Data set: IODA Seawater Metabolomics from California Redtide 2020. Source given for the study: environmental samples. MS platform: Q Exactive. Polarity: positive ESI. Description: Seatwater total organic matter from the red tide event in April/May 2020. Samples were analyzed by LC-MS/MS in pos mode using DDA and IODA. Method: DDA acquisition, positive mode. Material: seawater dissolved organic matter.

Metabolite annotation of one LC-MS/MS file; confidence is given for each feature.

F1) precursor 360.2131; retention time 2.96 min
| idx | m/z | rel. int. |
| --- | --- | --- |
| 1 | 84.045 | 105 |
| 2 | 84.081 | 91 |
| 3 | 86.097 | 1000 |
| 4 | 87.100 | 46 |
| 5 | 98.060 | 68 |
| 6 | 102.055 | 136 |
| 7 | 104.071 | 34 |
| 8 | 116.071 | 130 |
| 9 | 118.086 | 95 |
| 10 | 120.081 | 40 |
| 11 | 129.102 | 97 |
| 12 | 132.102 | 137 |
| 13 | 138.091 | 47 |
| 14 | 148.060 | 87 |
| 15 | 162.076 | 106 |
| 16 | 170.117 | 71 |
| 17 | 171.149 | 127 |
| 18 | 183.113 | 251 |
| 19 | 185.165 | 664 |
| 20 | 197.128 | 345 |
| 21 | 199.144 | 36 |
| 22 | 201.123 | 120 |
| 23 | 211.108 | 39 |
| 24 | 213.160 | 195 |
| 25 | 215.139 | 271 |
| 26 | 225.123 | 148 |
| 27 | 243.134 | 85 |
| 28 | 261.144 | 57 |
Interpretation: Ion C16H30N3O6+, likely [M+H]+ of C16H29N3O6; structure open.
Peaks:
84.045 C4H6NO+
84.081 C5H10N+
86.097 C5H12N+
98.060 C5H8NO+
102.055 C4H8NO2+
116.071 C5H10NO2+
118.086 C5H12NO2+
129.102 C6H13N2O+
132.102 C6H14NO2+
138.091 C8H12NO+
148.060 C5H10NO4+
162.076 C6H12NO4+ loss of C10H18N2O2
170.117 C9H16NO2+ loss of C7H14N2O4
171.149 C9H19N2O+ loss of C7H11NO5
183.113 C9H15N2O2+ loss of C7H15NO4
185.165 C10H21N2O+ loss of C6H9NO5
197.128 C10H17N2O2+ loss of C6H13NO4
201.123 C9H17N2O3+ loss of C7H13NO3
213.160 C11H21N2O2+ loss of C5H9NO4
215.139 C10H19N2O3+ loss of C6H11NO3
225.123 C11H17N2O3+ loss of C5H13NO3
243.134 C11H19N2O4+ loss of C5H11NO2
261.144 C11H21N2O5+ loss of C5H9NO
Possible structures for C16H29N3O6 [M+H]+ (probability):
Glu-Leu-Val, CC(C)CC(NC(=O)C(N)CCC(=O)O)C(=O)NC(C(=O)O)C(C)C: 7%
Leu-Glu-Val, CC(C)CC(N)C(=O)NC(CCC(=O)O)C(=O)NC(C(=O)O)C(C)C: 4%
Glu-Ile-Val, CCC(C)C(NC(=O)C(N)CCC(=O)O)C(=O)NC(C(=O)O)C(C)C: 3%
something else: 86%

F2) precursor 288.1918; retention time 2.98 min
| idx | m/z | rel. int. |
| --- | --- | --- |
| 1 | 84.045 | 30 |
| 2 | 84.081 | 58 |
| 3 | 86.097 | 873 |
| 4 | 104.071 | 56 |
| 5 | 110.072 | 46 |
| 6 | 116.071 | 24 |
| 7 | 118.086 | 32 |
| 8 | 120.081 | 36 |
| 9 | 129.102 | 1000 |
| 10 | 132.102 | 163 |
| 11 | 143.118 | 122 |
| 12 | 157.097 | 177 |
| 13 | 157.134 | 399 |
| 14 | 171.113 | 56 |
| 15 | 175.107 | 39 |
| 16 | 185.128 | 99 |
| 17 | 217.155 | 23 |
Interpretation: Ion C13H26N3O4+, likely [M+H]+ of C13H25N3O4; structure open.
Peaks:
84.081 C5H10N+
86.097 C5H12N+
104.071 C4H10NO2+ loss of C9H16N2O2
110.072 C5H8N3+ loss of C8H18O4
129.102 C6H13N2O+ loss of C7H13NO3
132.102 C6H14NO2+ loss of C7H12N2O2
143.118 C7H15N2O+ loss of C6H11NO3
157.097 C7H13N2O2+ loss of C6H13NO2
157.134 C8H17N2O+ loss of C5H9NO3
171.113 C8H15N2O2+ loss of C5H11NO2
185.128 C9H17N2O2+ loss of C4H9NO2
Possible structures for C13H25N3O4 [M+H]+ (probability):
Gly-Val-Leu, CC(C)CC(NC(=O)C(NC(=O)CN)C(C)C)C(=O)O: 10%
Gly-Leu-Val, CC(C)CC(NC(=O)CN)C(=O)NC(C(=O)O)C(C)C: 8%
Leu-Gly-Val, CC(C)CC(N)C(=O)NCC(=O)NC(C(=O)O)C(C)C: 7%
Gly-Ile-Val, CCC(C)C(NC(=O)CN)C(=O)NC(C(=O)O)C(C)C: 6%
Gly-Val-Ile, CCC(C)C(NC(=O)C(NC(=O)CN)C(C)C)C(=O)O: 5%
something else: 64%

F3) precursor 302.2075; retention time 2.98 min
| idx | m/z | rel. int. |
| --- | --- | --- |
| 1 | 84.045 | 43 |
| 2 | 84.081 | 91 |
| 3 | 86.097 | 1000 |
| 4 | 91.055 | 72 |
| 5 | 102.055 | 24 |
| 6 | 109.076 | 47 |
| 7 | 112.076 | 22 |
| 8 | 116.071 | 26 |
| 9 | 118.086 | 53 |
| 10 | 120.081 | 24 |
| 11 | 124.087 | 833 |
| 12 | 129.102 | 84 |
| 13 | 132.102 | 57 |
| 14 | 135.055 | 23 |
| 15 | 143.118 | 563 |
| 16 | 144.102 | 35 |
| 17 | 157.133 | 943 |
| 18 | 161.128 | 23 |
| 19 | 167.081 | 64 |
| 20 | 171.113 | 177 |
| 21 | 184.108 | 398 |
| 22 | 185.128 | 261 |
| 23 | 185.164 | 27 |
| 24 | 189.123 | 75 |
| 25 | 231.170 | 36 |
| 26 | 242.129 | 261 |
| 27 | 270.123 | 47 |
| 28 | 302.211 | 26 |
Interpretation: Ion C14H28N3O4+, likely [M+H]+ of C14H27N3O4; structure open.
Peaks:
84.045 C4H6NO+
84.081 C5H10N+
86.097 C5H12N+
91.055 C7H7+
109.076 C6H9N2+ loss of C8H19NO4
118.086 C5H12NO2+ loss of C9H16N2O2
124.087 C6H10N3+ loss of C8H18O4
129.102 C6H13N2O+ loss of C8H15NO3
132.102 C6H14NO2+ loss of C8H14N2O2
143.118 C7H15N2O+ loss of C7H13NO3
157.133 C8H17N2O+ loss of C6H11NO3
171.113 C8H15N2O2+ loss of C6H13NO2
184.108 C8H14N3O2+ loss of C6H14O2
185.128 C9H17N2O2+ loss of C5H11NO2
189.123 C8H17N2O3+ loss of C6H11NO
302.211 precursor
Possible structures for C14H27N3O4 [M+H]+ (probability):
Ala-Val-Leu, CC(C)CC(NC(=O)C(NC(=O)C(C)N)C(C)C)C(=O)O: 9%
Ala-Val-Ile, CCC(C)C(NC(=O)C(NC(=O)C(C)N)C(C)C)C(=O)O: 6%
something else: 85%
